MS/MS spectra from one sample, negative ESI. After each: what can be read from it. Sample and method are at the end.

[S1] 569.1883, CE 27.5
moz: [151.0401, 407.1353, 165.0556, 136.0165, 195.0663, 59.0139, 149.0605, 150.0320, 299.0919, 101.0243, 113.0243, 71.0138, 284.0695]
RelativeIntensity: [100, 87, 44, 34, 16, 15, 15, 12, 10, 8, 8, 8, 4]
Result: Likely formula C26H34O14 ([M-H]-, ion C26H33O14-).
Annotated peaks: 407.1353 = C20H23O9- (C6H10O5 lost); 299.0919 = C17H15O5-; 195.0663 = C10H11O4-; 165.0556 = C9H9O3-; 151.0401 = C8H7O3-; 150.0320 = C8H6O3-•; 149.0605 = C9H9O2-; 136.0165 = C7H4O3-•; 113.0243 = C5H5O3-; 101.0243 = C4H5O3-; 71.0138 = C3H3O2-; 59.0139 = C2H3O2-

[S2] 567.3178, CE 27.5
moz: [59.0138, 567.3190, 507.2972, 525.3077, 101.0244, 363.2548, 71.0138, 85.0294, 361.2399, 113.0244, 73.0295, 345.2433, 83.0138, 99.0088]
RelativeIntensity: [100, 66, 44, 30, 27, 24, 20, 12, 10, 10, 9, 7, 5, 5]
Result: Composition C30H47O10-; not identified further.
Annotated peaks: 567.3190 = C30H47O10- precursor; 525.3077 = C28H45O9- (C2H2O lost); 507.2972 = C28H43O8- (C2H4O2 lost); 363.2548 = C22H35O4-; 361.2399 = C22H33O4-; 345.2433 = C22H33O3-; 113.0244 = C5H5O3-; 101.0244 = C4H5O3-; 99.0088 = C4H3O3-; 85.0294 = C4H5O2-; 83.0138 = C4H3O2-; 73.0295 = C3H5O2-; 71.0138 = C3H3O2-; 59.0138 = C2H3O2-

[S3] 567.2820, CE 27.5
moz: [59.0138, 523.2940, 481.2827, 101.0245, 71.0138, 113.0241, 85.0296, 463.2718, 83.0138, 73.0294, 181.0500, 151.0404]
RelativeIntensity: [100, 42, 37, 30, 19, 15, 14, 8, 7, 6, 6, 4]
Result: Likely formula C29H44O11 ([M-H]-, ion C29H43O11-).
Annotated peaks: 481.2827 = C26H41O8- (C3H2O3 lost); 463.2718 = C26H39O7- (C3H4O4 lost); 181.0500 = C9H9O4-; 151.0404 = C8H7O3-; 113.0241 = C5H5O3-; 101.0245 = C4H5O3-; 85.0296 = C4H5O2-; 83.0138 = C4H3O2-; 73.0294 = C3H5O2-; 71.0138 = C3H3O2-; 59.0138 = C2H3O2-

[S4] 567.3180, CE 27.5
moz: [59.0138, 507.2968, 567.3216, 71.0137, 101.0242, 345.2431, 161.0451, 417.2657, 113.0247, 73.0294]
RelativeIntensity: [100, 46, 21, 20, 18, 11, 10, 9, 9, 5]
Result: Composition C30H47O10-; not identified further. Likely class: Prenol lipids.
Annotated peaks: 567.3216 = C30H47O10- precursor; 507.2968 = C28H43O8- (C2H4O2 lost); 417.2657 = C25H37O5- (C5H10O5 lost); 345.2431 = C22H33O3-; 161.0451 = C6H9O5-; 113.0247 = C5H5O3-; 101.0242 = C4H5O3-; 73.0294 = C3H5O2-; 71.0137 = C3H3O2-; 59.0138 = C2H3O2-

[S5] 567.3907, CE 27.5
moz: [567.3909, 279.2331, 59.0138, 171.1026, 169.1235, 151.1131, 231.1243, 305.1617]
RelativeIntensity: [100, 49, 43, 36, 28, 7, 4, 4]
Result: Composition C32H55O8-; not identified further.
Annotated peaks: 567.3909 = C32H55O8- precursor; 305.1617 = C14H25O7-; 279.2331 = C18H31O2-; 231.1243 = C11H19O5-; 171.1026 = C9H15O3-; 169.1235 = C10H17O2-; 151.1131 = C10H15O-; 59.0138 = C2H3O2-

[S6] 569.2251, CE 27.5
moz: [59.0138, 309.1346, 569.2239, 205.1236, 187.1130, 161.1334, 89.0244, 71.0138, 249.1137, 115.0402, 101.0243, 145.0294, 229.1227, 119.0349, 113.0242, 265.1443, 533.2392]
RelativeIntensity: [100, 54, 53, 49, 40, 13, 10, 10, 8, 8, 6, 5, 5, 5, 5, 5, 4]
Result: Composition C27H37O13-; not identified further.
Annotated peaks: 569.2239 = C27H37O13- precursor; 309.1346 = C16H21O6-; 265.1443 = C15H21O4-; 249.1137 = C14H17O4-; 229.1227 = C15H17O2-; 205.1236 = C13H17O2-; 187.1130 = C13H15O-; 161.1334 = C12H17-; 145.0294 = C9H5O2-; 119.0349 = C4H7O4-; 115.0402 = C5H7O3-; 113.0242 = C5H5O3-; 101.0243 = C4H5O3-; 89.0244 = C3H5O3-; 71.0138 = C3H3O2-; 59.0138 = C2H3O2-

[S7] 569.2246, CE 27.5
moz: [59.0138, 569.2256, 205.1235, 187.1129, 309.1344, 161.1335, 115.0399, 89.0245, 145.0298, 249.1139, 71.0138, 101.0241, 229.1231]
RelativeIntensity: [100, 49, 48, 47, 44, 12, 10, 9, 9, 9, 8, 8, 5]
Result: Composition C27H37O13-; not identified further. Likely class: Prenol lipids.
Annotated peaks: 569.2256 = C27H37O13- precursor; 309.1344 = C16H21O6-; 249.1139 = C14H17O4-; 229.1231 = C15H17O2-; 205.1235 = C13H17O2-; 187.1129 = C13H15O-; 161.1335 = C12H17-; 145.0298 = C9H5O2-; 115.0399 = C5H7O3-; 101.0241 = C4H5O3-; 89.0245 = C3H5O3-; 71.0138 = C3H3O2-; 59.0138 = C2H3O2-

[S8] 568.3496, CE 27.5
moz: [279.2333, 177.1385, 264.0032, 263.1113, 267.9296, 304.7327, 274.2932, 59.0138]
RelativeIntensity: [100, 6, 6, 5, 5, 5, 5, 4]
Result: Unassigned.

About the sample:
Organism listed for the study: Coptis chinensis
MS platform: Q Exactive
Data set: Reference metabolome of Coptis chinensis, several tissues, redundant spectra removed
